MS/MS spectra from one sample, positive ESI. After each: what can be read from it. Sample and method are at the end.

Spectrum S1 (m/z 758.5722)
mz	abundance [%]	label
184.0740	100.0	C5H15NO4P+
125.0004	29.0	C2H6O4P+
758.5696	21.2	C42H81NO8P+ (precursor)
381.3242	9.9
666.4973	9.4
102.0548	9.0	C4H8NO2+
755.6782	9.0
95.0828	8.8
191.9580	8.4
674.3659	8.2
279.1683	7.9
364.2876	7.9
397.1443	7.9
488.4972	7.9
310.2312	7.7
473.4163	7.7
506.2629	7.7
278.2843	7.5	C19H36N+
756.5406	7.5
98.9824	7.3
447.2941	7.3
109.0996	7.1
141.1251	7.1
166.0612	7.1
186.0734	7.1
316.2847	7.1	C18H38NO3+
208.8905	6.9
377.3073	6.9
ID: Fragments are those of a phosphatidylcholine. Mass fits PC 34:2, C42H80NO8P, as [M+H]+. Retention 684 s.

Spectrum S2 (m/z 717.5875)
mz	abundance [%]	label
184.0741	100.0	C5H15NO4P+
577.5258	13.4
578.5200	10.9
714.6592	7.4
717.5878	7.4	C40H82N2O6P+ (precursor)
124.9990	6.2
316.2814	4.7
579.5211	4.1
715.5089	4.1
ID: Fragments are those of a sphingomyelin. Mass fits SM 35:1;O2, C40H81N2O6P, as [M+H]+. Retention 693 s.

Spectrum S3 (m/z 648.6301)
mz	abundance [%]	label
264.2690	100.0	C18H34N+
632.6383	96.5
648.6324	70.8	C42H82NO3+ (precursor)
394.4055	54.2	C26H52NO+
282.2782	53.9	C18H36NO+
250.2507	53.5
646.6391	32.0
396.4299	31.3
376.3880	27.5
378.4074	26.0	C26H52N+
630.6236	23.2
237.2415	22.5
284.2912	22.2
115.0889	21.8
265.2646	21.1
278.2812	21.1
268.2698	20.8
634.6445	20.4
277.1411	20.1
123.0413	19.0
209.0780	18.7
350.3720	18.3
236.2380	18.0	C16H30N+
266.2816	18.0
392.3877	17.2	C26H50NO+
382.4058	16.9	C25H52NO+
369.3885	16.6
588.2700	16.6
ID: Fragments are those of a ceramide. Mass fits Cer 42:2;O2, C42H81NO3, as [M+H]+. Retention 809 s.

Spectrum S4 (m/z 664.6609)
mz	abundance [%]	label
250.2535	100.0	C17H32N+
264.2682	97.9	C18H34N+
311.2946	66.9	C20H39O2+
300.2915	53.1
282.2799	48.6	C18H36NO+
664.6552	47.2	C43H86NO3+ (precursor)
662.6474	41.0
268.2643	36.5	C17H34NO+
650.6432	33.8	C42H84NO3+
647.6496	32.8
278.2806	32.1
252.2710	29.7
396.4232	27.9
645.6476	27.9
262.2589	25.2
608.3954	24.1
294.3145	23.4	C20H40N+
646.6558	23.1
296.2885	22.8
280.2777	21.4
284.2920	21.4
292.2980	21.0
298.3126	21.0
644.6310	21.0
181.0824	20.7
411.3989	20.7
312.3168	20.3
393.2840	19.3
ID: Fragments are those of a ceramide. Mass fits Cer 43:1;O2, C43H85NO3, as [M+H]+. Only the total of carbons and double bonds is known. Retention 816 s.

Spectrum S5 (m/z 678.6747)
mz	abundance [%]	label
264.2668	100.0
676.6568	82.5
678.6741	57.8	C44H88NO3+ (precursor)
265.2700	54.3
282.2782	52.7	C18H36NO+
262.2547	41.6
310.3195	30.2
286.2756	29.8
292.3053	27.6
300.2871	27.0
675.6122	25.4
135.1149	19.4
424.3632	18.7
424.4234	18.1
283.2580	17.1
365.1098	16.8
657.6668	16.8
252.2696	15.9	C17H34N+
109.0261	15.2
663.6799	15.2
676.5216	14.9
284.2961	14.0	C18H38NO+
379.1695	14.0
266.2884	13.6
296.2976	13.6
662.6396	13.6
314.3040	13.3	C19H40NO2+
325.3024	13.3
ID: Level 3: Cer 44:1;O2 | C44H87NO3 | [M+H]+. Retention 758 s.

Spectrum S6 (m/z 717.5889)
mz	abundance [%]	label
184.0720	100.0
578.5244	22.6	C33H73NO4P+
717.5814	12.8	C40H82N2O6P+ (precursor)
185.0746	10.7
295.1501	9.4
714.5885	9.3
363.1880	9.1
146.0898	8.6
577.5369	8.6
157.1192	8.3
714.6492	8.3
293.1676	8.0
313.2702	7.8
305.3305	7.7
140.0681	6.7
171.0190	6.7
715.6466	6.7
475.4655	6.6
307.1036	6.4
389.3043	6.4	C25H41O3+
111.0792	6.2
295.2771	6.2
321.1339	6.2
218.1187	6.1
311.1286	6.1
378.8381	6.1
320.3598	5.9
533.4374	5.9
ID: Level 3: SM 35:1;O2 | C40H81N2O6P | [M+H]+. Retention 699 s.

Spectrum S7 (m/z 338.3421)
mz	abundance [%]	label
338.3424	100.0	C22H44NO+ (precursor)
321.3165	20.9	C22H41O+
303.3052	9.5	C22H39+
83.0854	7.2	C6H11+
97.1009	6.2	C7H13+
111.1165	5.4	C8H15+
135.1176	5.2	C10H15+
114.0917	4.5	C6H12NO+
81.0700	4.5	C6H9+
95.0849	4.1	C7H11+
149.1322	3.6	C11H17+
128.1067	3.4	C7H14NO+
125.0962	3.3	C8H13O+
322.3168	3.1
109.1006	2.9	C8H13+
184.1705	2.9	C11H22NO+
123.1173	2.9	C9H15+
100.0755	2.7	C5H10NO+
121.1006	2.6	C9H13+
111.0805	2.5	C7H11O+
163.1502	2.4
156.1373	2.4	C9H18NO+
198.1864	2.3
142.1220	2.3	C8H16NO+
170.1524	2.3
304.3082	2.1
254.2489	2.0	C16H32NO+
268.2649	1.9
ID: C22H43NO, seen as [M+H]+: FA 22:1 amide. Belongs to fatty acid amide. Retention 677 s.

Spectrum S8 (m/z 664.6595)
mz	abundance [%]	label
264.2678	100.0	C18H34N+
311.2968	85.6
646.6521	61.7	C43H84NO2+
664.6666	56.9	C43H86NO3+ (precursor)
250.2525	48.6	C17H32N+
300.2906	43.1	C18H38NO2+
81.0700	42.8	C6H9+
95.0868	42.1
236.2386	37.1
282.2802	32.3	C18H36NO+
262.2513	27.5
410.3928	25.4
662.6473	24.2
644.6398	23.9
109.0981	23.7
647.6610	23.0
662.4958	20.8
179.0023	19.9
251.2564	18.4
85.0999	18.2
648.6364	17.7
411.3982	17.0
339.2210	16.7
280.2690	16.5
369.3632	16.5
661.3480	15.8
378.4105	15.6	C26H52N+
396.4257	15.6
ID: Lipid: Cer 43:1;O2 (C43H85NO3, [M+H]+). Retention 795 s.

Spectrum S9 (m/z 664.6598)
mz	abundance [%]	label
250.2535	100.0	C17H32N+
264.2691	91.6	C18H34N+
664.6511	84.1
282.2805	57.4	C18H36NO+
646.6558	38.9
278.2848	37.6	C19H36N+
662.6499	34.1
311.3049	32.3
280.2613	28.6
294.3157	28.1	C20H40N+
296.2939	25.7	C19H38NO+
648.6295	25.1	C42H82NO3+
251.2610	24.1
355.0683	20.4
644.6346	19.8
95.0846	19.3	C7H11+
109.1004	18.8	C8H13+
234.2210	18.0	C16H28N+
270.2805	17.5
662.4951	15.6
339.2096	15.1
376.3933	14.8	C26H50N+
507.4196	14.8
279.2863	14.6
284.2910	14.6
661.5406	14.3
262.2502	13.8
649.6501	13.2
ID: ceramide; Cer 43:1;O2; C43H85NO3; [M+H]+. Retention 810 s.

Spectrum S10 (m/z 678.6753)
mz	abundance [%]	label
264.2664	100.0
678.6767	92.1	C44H88NO3+ (precursor)
676.6663	55.8
262.2547	31.0
660.6646	26.9	C44H86NO2+
294.3077	26.0
95.0842	21.9
424.4118	20.7
296.2898	20.2
292.2977	19.7
323.1457	16.6
236.2382	16.3	C16H30N+
661.6665	16.3
282.2785	16.1	C18H36NO+
195.0959	15.6
265.2639	15.6
314.3109	15.4
350.3815	14.9
662.6401	14.7
675.5823	14.7
226.2561	14.4
269.2662	13.9
149.0636	13.7
394.4003	13.5
82.0665	13.2
280.2642	13.2	C18H34NO+
266.2836	13.0	C18H36N+
676.5698	12.5
ID: Level 3: Cer 44:1;O2 | C44H87NO3 | [M+H]+. Retention 768 s.

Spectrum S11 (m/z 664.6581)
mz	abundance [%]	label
264.2690	100.0	C18H34N+
311.2913	83.5
280.2624	81.3	C18H34NO+
664.6544	70.9
282.2792	68.1	C18H36NO+
369.3560	62.1
410.4049	58.8
662.6526	54.9
97.0991	43.9
300.3020	42.8
579.3223	37.4
95.0860	35.2	C7H11+
327.1403	35.2
268.2687	34.6
109.1016	33.5	C8H13+
648.6465	32.4
279.2942	31.9
661.4994	31.9
266.2981	30.2
483.2144	30.2
555.4784	27.5
646.6481	26.4	C43H84NO2+
316.2878	25.8
368.3403	25.8
662.4731	25.8
194.9918	25.3
294.3095	25.3
81.0703	24.7	C6H9+
ID: Head-group and chain ions give ceramide: Cer 18:1;O2/25:0, C43H85NO3, [M+H]+. Retention 732 s.

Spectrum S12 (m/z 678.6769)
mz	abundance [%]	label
264.2675	100.0	C18H34N+
678.6801	71.3	C44H88NO3+ (precursor)
676.6522	48.1
292.3026	45.2
312.3203	40.8
136.0594	38.2
282.2790	38.2	C18H36NO+
83.0851	37.3	C6H11+
660.6630	29.9	C44H86NO2+
662.6768	28.7
281.2646	27.7
310.3077	27.1
97.1041	25.8
262.2552	25.2
280.2640	22.6	C18H34NO+
307.1574	22.6
81.0688	21.7	C6H9+
300.2939	21.7
263.2513	20.4
396.4321	20.4
676.5738	19.8
283.2878	18.8
661.6605	18.2
297.2978	17.8
298.2811	17.5
211.1082	16.9
265.2649	15.9
298.3089	15.9	C19H40NO+
ID: Cer 18:1;O2/26:0, C44H87NO3, [M+H]+; ceramide by its class-specific fragments. Retention 810 s.

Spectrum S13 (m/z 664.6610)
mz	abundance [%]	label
264.2678	100.0	C18H34N+
664.6631	51.3	C43H86NO3+ (precursor)
311.2944	47.7	C20H39O2+
662.6445	41.5
646.6625	37.7
300.2951	34.6
262.2578	34.1
278.2849	34.1	C19H36N+
236.2370	33.3	C16H30N+
507.4209	31.8
662.5035	27.2
250.2538	26.7	C17H32N+
280.2632	26.1	C18H34NO+
368.3927	25.9
282.2774	24.1	C18H36NO+
410.3966	23.1
410.4358	23.1	C27H56NO+
111.1179	19.5
296.2935	17.2	C19H38NO+
135.1150	16.4
237.2396	15.9
647.6602	15.6
263.2714	14.6
648.6343	13.8
662.3842	13.3
224.2289	12.8
283.2836	12.8
661.5512	12.8
ID: Level 3: Cer 43:1;O2 | C43H85NO3 | [M+H]+. Retention 809 s.

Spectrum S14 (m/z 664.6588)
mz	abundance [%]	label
664.6577	100.0	C43H86NO3+ (precursor)
136.0610	65.0
282.2787	59.4	C18H36NO+
311.2943	59.4	C20H39O2+
264.2675	52.1	C18H34N+
250.2543	41.0
662.5236	39.2
661.4968	29.3
410.3995	28.1	C26H52NO2+
662.6419	27.2
300.2909	26.0	C18H38NO2+
369.3500	25.1
647.6523	24.2
318.2989	22.6	C18H40NO3+
137.0610	21.4
645.6420	20.3
278.2838	19.1	C19H36N+
280.2975	18.2
650.6476	17.7	C42H84NO3+
280.2615	17.5
648.6354	17.1
378.4160	16.4
121.0612	15.9
284.3019	15.9
149.1348	15.7
647.6042	15.7
462.4567	15.2
646.6477	15.2	C43H84NO2+
ID: Lipid: Cer 43:1;O2 (C43H85NO3, [M+H]+). Retention 776 s.

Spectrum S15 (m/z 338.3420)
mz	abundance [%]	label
338.3421	100.0	C22H44NO+ (precursor)
321.3161	17.9	C22H41O+
303.3059	9.0	C22H39+
83.0855	8.3	C6H11+
97.1012	5.6	C7H13+
128.1068	5.6	C7H14NO+
114.0914	5.2	C6H12NO+
111.1175	4.9	C8H15+
322.3193	4.3
100.0755	3.8	C5H10NO+
81.0703	3.7	C6H9+
95.0849	3.6	C7H11+
149.1329	3.5	C11H17+
121.1010	3.3	C9H13+
135.1179	3.3
142.1219	3.1	C8H16NO+
123.1172	2.6	C9H15+
240.2332	2.6	C15H30NO+
111.0803	2.4	C7H11O+
139.1123	2.3	C9H15O+
109.1011	2.3	C8H13+
97.0649	2.1	C6H9O+
254.2513	1.9
170.1555	1.9
226.2149	1.8
212.2029	1.7
125.0943	1.7
125.1323	1.7	C9H17+
ID: C22H43NO, seen as [M+H]+: FA 22:1 amide. The chain is known only by its carbons and double bonds. Class: fatty acid amide. Retention 676 s.

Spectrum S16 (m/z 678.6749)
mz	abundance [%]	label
264.2686	100.0	C18H34N+
282.2781	76.1	C18H36NO+
678.6843	66.9
262.2521	45.5	C18H32N+
660.6661	35.5	C44H86NO2+
278.2868	34.1
676.6581	33.7
280.2638	28.5	C18H34NO+
292.3012	28.5	C20H38N+
296.2956	27.0	C19H38NO+
250.2541	24.5	C17H32N+
266.2440	21.4
300.2884	19.5	C18H38NO2+
664.6590	17.3	C43H86NO3+
279.2880	16.8
265.2782	13.5
424.4131	13.5	C27H54NO2+
83.0846	13.3	C6H11+
314.3122	13.3
662.6616	12.9
263.2584	11.6
298.3073	11.6
378.4120	11.6
658.6514	11.6
676.5712	11.2
236.2328	11.0
675.3491	10.2
410.3842	10.0
ID: Level 3: Cer 44:1;O2 | C44H87NO3 | [M+H]+. Retention 807 s.

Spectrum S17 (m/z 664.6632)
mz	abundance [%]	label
264.2677	100.0	C18H34N+
282.2772	83.1
97.1012	77.5	C7H13+
311.2910	66.7
300.2936	62.4
664.6668	58.0	C43H86NO3+ (precursor)
250.2501	57.1
646.6539	57.1
644.6252	54.1
280.2638	52.0	C18H34NO+
236.2450	50.6
265.2556	48.0
662.6459	41.1
396.4215	40.3	C26H54NO+
278.2851	35.1	C19H36N+
84.0800	32.0	C5H10N+
268.2637	32.0	C17H34NO+
272.2592	30.7	C16H34NO2+
410.4399	29.9
298.3150	28.6
322.3581	28.6
410.4008	28.6	C26H52NO2+
662.6111	26.8
662.5635	26.4
296.2923	24.2
312.3005	24.2
217.0356	23.4
251.2585	23.4
ID: Level 3: Cer 43:1;O2 | C43H85NO3 | [M+H]+. Retention 814 s.

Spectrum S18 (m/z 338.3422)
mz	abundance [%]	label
338.3429	100.0	C22H44NO+ (precursor)
321.3151	20.2	C22H41O+
97.1012	8.4	C7H13+
303.3054	8.4	C22H39+
83.0850	5.7	C6H11+
322.3195	4.9
111.1171	4.2	C8H15+
109.1008	3.9	C8H13+
135.1166	3.6	C10H15+
149.1325	3.5	C11H17+
95.0850	3.4	C7H11+
128.1070	2.9	C7H14NO+
142.1218	2.6	C8H16NO+
114.0919	2.5	C6H12NO+
170.1548	2.5	C10H20NO+
125.1322	2.4	C9H17+
100.0746	2.3
240.2305	2.3
156.1393	2.2
81.0698	2.2	C6H9+
163.1485	2.2	C12H19+
212.2019	2.1	C13H26NO+
121.1010	2.1	C9H13+
125.0957	2.0	C8H13O+
85.1006	1.9	C6H13+
198.1862	1.9
282.2795	1.8	C18H36NO+
111.0811	1.8	C7H11O+
ID: FA 22:1 amide, C22H43NO, [M+H]+ (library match). Retention 678 s.

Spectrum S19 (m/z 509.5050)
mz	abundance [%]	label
509.5046	100.0	C32H65N2O2+ (precursor)
282.2802	93.2	C18H36NO+
254.2483	85.3	C16H32NO+
310.3104	30.9	C20H40NO+
281.2968	25.9
253.2655	25.1
271.2754	23.2	C16H35N2O+
226.2152	20.9	C14H28NO+
283.2827	17.7
255.2524	17.4
299.3092	15.3
227.2178	13.9
311.3105	10.2
225.2317	9.8	C14H29N2+
309.3259	6.6	C20H41N2+
327.3379	6.2	C20H43N2O+
300.3183	5.0
85.1008	4.0	C6H13+
507.3033	4.0
ID: Likely formula C32H64N2O2 ([M+H]+, ion C32H65N2O2+). Confidence 0.94. Retention 793 s.
Ranked candidates for C32H64N2O2 [M+H]+: N-[2-(tetradecanoylamino)ethyl]hexadecanamide, CCCCCCCCCCCCCCCC(=O)NCCNC(=O)CCCCCCCCCCCCC (0.50) | other (0.50)

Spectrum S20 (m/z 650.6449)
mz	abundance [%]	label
264.2672	100.0	C18H34N+
650.6454	91.0	C42H84NO3+ (precursor)
648.6336	59.4
282.2784	48.6	C18H36NO+
284.2928	37.2
396.4169	26.4
265.2773	25.0
266.2874	23.4
632.6344	22.0	C42H82NO2+
95.0865	20.5
236.2395	19.6
294.3133	19.6
633.6357	19.4
262.2550	16.0
376.3924	15.6	C26H50N+
378.4160	15.1
250.2510	13.7
238.2582	12.8
630.6227	12.8
267.2897	11.3
395.4087	10.9
631.6174	10.2
280.2562	10.1
205.0139	9.9
97.0973	9.4
209.1184	9.2
252.2744	9.2
383.4080	9.2
ID: Head-group and chain ions give ceramide: Cer 18:1;O2/24:0, C42H83NO3, [M+H]+. Retention 765 s.

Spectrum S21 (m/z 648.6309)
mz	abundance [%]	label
264.2701	100.0
97.1010	33.5	C7H13+
282.2767	31.8
265.2705	26.0
378.4038	25.6
632.6461	25.2
648.6282	24.5	C42H82NO3+ (precursor)
83.0858	23.3	C6H11+
107.0884	20.7
284.2979	18.5
396.4206	18.3	C26H54NO+
376.3926	18.2	C26H50N+
262.2526	17.6	C18H32N+
236.2369	16.0	C16H30N+
395.4078	15.2
254.2491	13.0	C16H32NO+
250.2544	12.8
268.2643	11.8	C17H34NO+
280.2708	11.6
193.0845	11.2
633.6445	10.7
266.2867	10.5
634.6316	10.5
368.3785	10.3
646.6171	10.3
297.2809	10.1
329.1578	10.1
635.6586	9.9
ID: Lipid: Cer 18:1;O2/24:1 (C42H81NO3, [M+H]+). Retention 815 s.

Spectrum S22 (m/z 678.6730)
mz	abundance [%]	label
264.2684	100.0	C18H34N+
678.6813	98.0	C44H88NO3+ (precursor)
676.6638	69.0
282.2797	58.4	C18H36NO+
660.6691	51.0
262.2558	33.5
300.2930	33.5
95.0847	29.3	C7H11+
265.2754	29.0
294.3151	25.8	C20H40N+
661.6749	25.5
658.6570	25.2
662.6424	25.2	C43H84NO3+
675.4924	25.2
263.2581	24.2
312.3279	23.5
283.2856	22.9
266.2843	21.6	C18H36N+
86.0610	21.3	C4H8NO+
268.2644	21.3	C17H34NO+
335.1479	21.0
293.2842	20.0	C20H37O+
438.4238	20.0
278.2841	19.7	C19H36N+
284.2867	19.4
378.4072	19.0	C26H52N+
296.2960	17.7	C19H38NO+
353.1541	17.7
ID: ceramide; Cer 18:1;O2/26:0; C44H87NO3; [M+H]+. Retention 776 s.

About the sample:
Acquired on: maXis 4G
Study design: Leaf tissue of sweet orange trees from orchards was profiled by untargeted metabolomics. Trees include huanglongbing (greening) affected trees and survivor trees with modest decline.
Run type: blank
Method: maXis 4G LC-MS
Project: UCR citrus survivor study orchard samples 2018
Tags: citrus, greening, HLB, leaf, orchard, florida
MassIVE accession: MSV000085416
